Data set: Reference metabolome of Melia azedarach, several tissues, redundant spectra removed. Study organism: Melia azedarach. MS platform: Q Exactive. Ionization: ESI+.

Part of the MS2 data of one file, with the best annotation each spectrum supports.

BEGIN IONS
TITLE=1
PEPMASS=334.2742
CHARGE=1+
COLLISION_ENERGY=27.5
334.2740 735 C21H36NO2+ precursor
289.2151 92
236.2012 425 C15H26NO+ (loss of C6H10O)
220.1696 151 C14H22NO+ (loss of C7H14O)
182.1541 128 C11H20NO+ (loss of C10H16O)
165.1276 999 C11H17O+ (loss of C10H19NO)
133.1012 86 C10H13+
114.0917 193 C6H12NO+
109.0653 226 C7H9O+
107.0860 106 C8H11+
105.0702 81 C8H9+
95.0862 180 C7H11+
95.0496 137 C6H7O+
93.0704 143 C7H9+
81.0705 147 C6H9+
72.0452 666 C3H6NO+
71.0863 96 C5H11+
67.0550 112 C5H7+
END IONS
Ion formula C21H36NO2+; adduct and structure open.

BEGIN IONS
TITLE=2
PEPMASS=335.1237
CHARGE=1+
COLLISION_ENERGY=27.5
335.1235 158 C16H19N2O6+ precursor
317.1134 358 C16H17N2O5+ (loss of H2O)
289.1187 101 C15H17N2O4+ (loss of CH2O2)
287.1028 339 C15H15N2O4+ (loss of CH4O2)
246.1125 127 C14H16NO3+ (loss of C2H3NO3)
218.1180 132 C13H16NO2+ (loss of C3H3NO4)
188.0709 157 C11H10NO2+ (loss of C5H9NO4)
166.0503 266 C8H8NO3+ (loss of C8H11NO3)
155.1069 112 C9H15O2+ (loss of C7H4N2O4)
150.0552 890 C8H8NO2+ (loss of C8H11NO4)
146.0601 93 C9H8NO+ (loss of C7H11NO5)
127.1121 112 C8H15O+
122.0605 110 C7H8NO+
109.1017 376 C8H13+
97.0654 183 C6H9O+
81.0705 131 C6H9+
69.0707 999 C5H9+
67.0551 148 C5H7+
END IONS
Ion formula C16H19N2O6+; adduct and structure open.

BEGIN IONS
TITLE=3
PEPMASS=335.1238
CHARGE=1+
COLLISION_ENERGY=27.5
335.1238 329 C16H19N2O6+ precursor
317.1135 342 C16H17N2O5+ (loss of H2O)
299.1030 61 C16H15N2O4+ (loss of 2 H2O)
289.1181 130 C15H17N2O4+ (loss of CH2O2)
287.1025 76 C15H15N2O4+ (loss of CH4O2)
246.1127 270 C14H16NO3+ (loss of C2H3NO3)
228.1021 174 C14H14NO2+ (loss of C2H5NO4)
218.1177 300 C13H16NO2+ (loss of C3H3NO4)
202.1225 81 C13H16NO+ (loss of C3H3NO5)
200.1077 64 C13H14NO+ (loss of C3H5NO5)
176.0345 89 C9H6NO3+ (loss of C7H13NO3)
166.0501 259 C8H8NO3+ (loss of C8H11NO3)
150.0551 846 C8H8NO2+ (loss of C8H11NO4)
140.0706 73 C7H10NO2+ (loss of C9H9NO4)
122.0603 82 C7H8NO+
97.0653 166 C6H9O+
81.0706 83 C6H9+
69.0707 999 C5H9+
END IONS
Ion formula C16H19N2O6+; adduct and structure open.

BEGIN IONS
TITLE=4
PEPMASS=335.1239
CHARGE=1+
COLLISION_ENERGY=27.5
335.1241 243 C16H19N2O6+ precursor
317.1135 466 C16H17N2O5+ (loss of H2O)
305.1131 97 C15H17N2O5+ (loss of CH2O)
299.1028 314 C16H15N2O4+ (loss of 2 H2O)
289.1188 141 C15H17N2O4+ (loss of CH2O2)
287.1025 224 C15H15N2O4+ (loss of CH4O2)
281.0925 79 C16H13N2O3+ (loss of 3 H2O)
271.1079 999 C15H15N2O3+ (loss of CH2O2 + H2O)
257.0926 132 C14H13N2O3+ (loss of C2H6O3)
245.0922 224 C13H13N2O3+ (loss of C3H6O3)
243.1131 324 C14H15N2O2+ (loss of C2H4O4)
229.0975 250 C13H13N2O2+ (loss of C3H6O4)
227.0821 83 C13H11N2O2+ (loss of C3H8O4)
215.1179 167 C13H15N2O+ (loss of C3H4O5)
201.1026 108 C12H13N2O+ (loss of C4H6O5)
200.0705 87 C12H10NO2+ (loss of C4H9NO4)
198.0917 113 C13H12NO+ (loss of C3H7NO5)
184.0758 73 C12H10NO+ (loss of C4H9NO5)
END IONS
C16H19N2O6+; most likely C16H18N2O6 as [M+H]+. No structure assigned.

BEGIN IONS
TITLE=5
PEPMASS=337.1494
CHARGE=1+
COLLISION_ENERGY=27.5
319.1292 39
175.0966 57 C8H15O4+ (loss of C6H10O5)
157.0861 843 C8H13O3+ (loss of C6H12O6)
146.0600 34
139.0755 161 C8H11O2+ (loss of C6H14O7)
127.0757 228 C7H11O2+
111.0809 118 C7H11O+
109.0650 61 C7H9O+
97.0654 999 C6H9O+
93.0706 173 C7H9+
85.0654 104 C5H9O+
85.0291 71 C4H5O2+
83.0862 39
81.0707 104 C6H9+
79.0549 44 C6H7+
69.0707 63 C5H9+
57.0343 38
55.0551 35
END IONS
Ion formula C14H25O9+; adduct and structure open.

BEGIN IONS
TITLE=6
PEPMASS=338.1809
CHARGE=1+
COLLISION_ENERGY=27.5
203.0340 266
176.0343 42 C9H6NO3+ (loss of C5H22O5)
163.0392 92 C9H7O3+ (loss of C5H21NO5)
159.1017 818 C8H15O3+ (loss of C6H13NO5)
147.0440 90 C9H7O2+ (loss of C5H21NO6)
141.0910 938 C8H13O2+ (loss of C6H15NO6)
123.0807 416 C8H11O+
115.0757 255 C6H11O2+
113.0964 114 C7H13O+
99.0808 44 C6H11O+
99.0446 56 C5H7O2+
97.0655 93 C6H9O+
95.0861 999 C7H11+
85.0291 230 C4H5O2+
81.0705 209 C6H9+
69.9291 61
69.0707 185 C5H9+
67.0551 60 C5H7+
END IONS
C14H28NO8+; most likely C14H24O8 as [M+NH4]+. No structure assigned.

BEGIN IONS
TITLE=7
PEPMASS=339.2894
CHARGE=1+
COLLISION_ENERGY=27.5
321.2789 461 C21H37O2+ (loss of H2O)
183.1385 183 C11H19O2+ (loss of C10H20O)
165.1278 233 C11H17O+ (loss of C10H22O2)
147.1169 161 C11H15+ (loss of C10H24O3)
137.1326 262 C10H17+
125.1327 180 C9H17+
123.1173 373 C9H15+
111.1173 410 C8H15+
109.1016 599 C8H13+
107.0861 214 C8H11+
105.0705 176 C8H9+
97.1018 321 C7H13+
95.0861 999 C7H11+
83.0862 405 C6H11+
81.0706 877 C6H9+
69.0707 707 C5H9+
67.0551 382 C5H7+
55.0552 289 C4H7+
END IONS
Ion formula C21H39O3+; adduct and structure open.

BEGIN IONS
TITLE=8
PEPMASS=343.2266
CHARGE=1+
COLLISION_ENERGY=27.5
343.2269 727 C22H31O3+ precursor
325.2165 59 C22H29O2+ (loss of H2O)
123.0808 59 C8H11O+
119.0858 45 C9H11+
109.0652 827 C7H9O+
97.0654 999 C6H9O+
95.0863 34
91.0549 33
83.0499 49 C5H7O+
81.0707 73 C6H9+
79.0550 92 C6H7+
67.0551 31
END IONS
Ion formula C22H31O3+; adduct and structure open. Likely class: Steroids and steroid derivatives.

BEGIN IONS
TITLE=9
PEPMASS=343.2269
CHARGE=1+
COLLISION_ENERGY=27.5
343.2292 999 C22H31O3+ precursor
221.1541 276 C14H21O2+ (loss of C8H10O)
163.1120 544 C11H15O+ (loss of C11H16O2)
151.0756 440 C9H11O2+ (loss of C13H20O)
145.1014 782 C11H13+ (loss of C11H18O3)
135.0808 232 C9H11O+
123.0809 288 C8H11O+
119.0859 315 C9H11+
117.0703 272 C9H9+
107.0861 468 C8H11+
105.0704 721 C8H9+
95.0861 729 C7H11+
95.0498 502 C6H7O+
93.0705 676 C7H9+
91.0549 346 C7H7+
81.0706 284 C6H9+
79.0550 279 C6H7+
67.0552 227 C5H7+
END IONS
Ion formula C22H31O3+; adduct and structure open.

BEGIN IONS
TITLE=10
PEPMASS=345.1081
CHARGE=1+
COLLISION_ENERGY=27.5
345.1082 999 C17H17N2O6+ precursor
327.0974 429 C17H15N2O5+ (loss of H2O)
301.1994 23
299.1027 151 C16H15N2O4+ (loss of CH2O2)
281.0920 26 C16H13N2O3+ (loss of CH2O2 + H2O)
253.0973 230 C15H13N2O2+ (loss of C2H4O4)
225.1024 149 C14H13N2O+ (loss of C3H4O5)
211.0867 26 C13H11N2O+ (loss of C4H6O5)
137.0598 24 C8H9O2+
109.1013 15
95.0860 27 C7H11+
81.0706 22 C6H9+
67.0550 14
END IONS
C17H17N2O6+; most likely C17H16N2O6 as [M+H]+. No structure assigned.

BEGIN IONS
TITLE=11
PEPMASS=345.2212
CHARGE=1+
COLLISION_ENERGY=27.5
345.2206 243 C25H29O+ precursor
277.1952 41 C21H25+ (loss of C4H4O)
251.1791 44
223.1479 37
221.1328 42 C17H17+ (loss of C8H12O)
209.1324 95 C16H17+ (loss of C9H12O)
195.1176 72 C15H15+ (loss of C10H14O)
183.1170 709 C14H15+ (loss of C11H14O)
175.1119 70 C12H15O+ (loss of C13H14)
169.1013 999 C13H13+ (loss of C12H16O)
168.0936 58
154.0780 61
135.0806 54 C9H11O+
107.0860 66 C8H11+
105.0704 50 C8H9+
95.0497 66 C6H7O+
93.0704 41 C7H9+
81.0342 124 C5H5O+
END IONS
Ion formula C25H29O+; adduct and structure open.

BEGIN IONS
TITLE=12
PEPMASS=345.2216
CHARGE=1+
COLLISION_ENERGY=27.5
345.2214 231 C25H29O+ precursor
277.1953 55 C21H25+ (loss of C4H4O)
251.1791 39
221.1324 42 C17H17+ (loss of C8H12O)
209.1328 92 C16H17+ (loss of C9H12O)
195.1172 62 C15H15+ (loss of C10H14O)
183.1171 693 C14H15+ (loss of C11H14O)
175.1120 67 C12H15O+ (loss of C13H14)
169.1014 999 C13H13+ (loss of C12H16O)
168.0935 68
154.0778 64
135.0805 48 C9H11O+
133.0653 36
107.0861 62 C8H11+
105.0704 41 C8H9+
95.0498 58 C6H7O+
91.0548 44 C7H7+
81.0343 124 C5H5O+
END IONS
Ion formula C25H29O+; adduct and structure open.
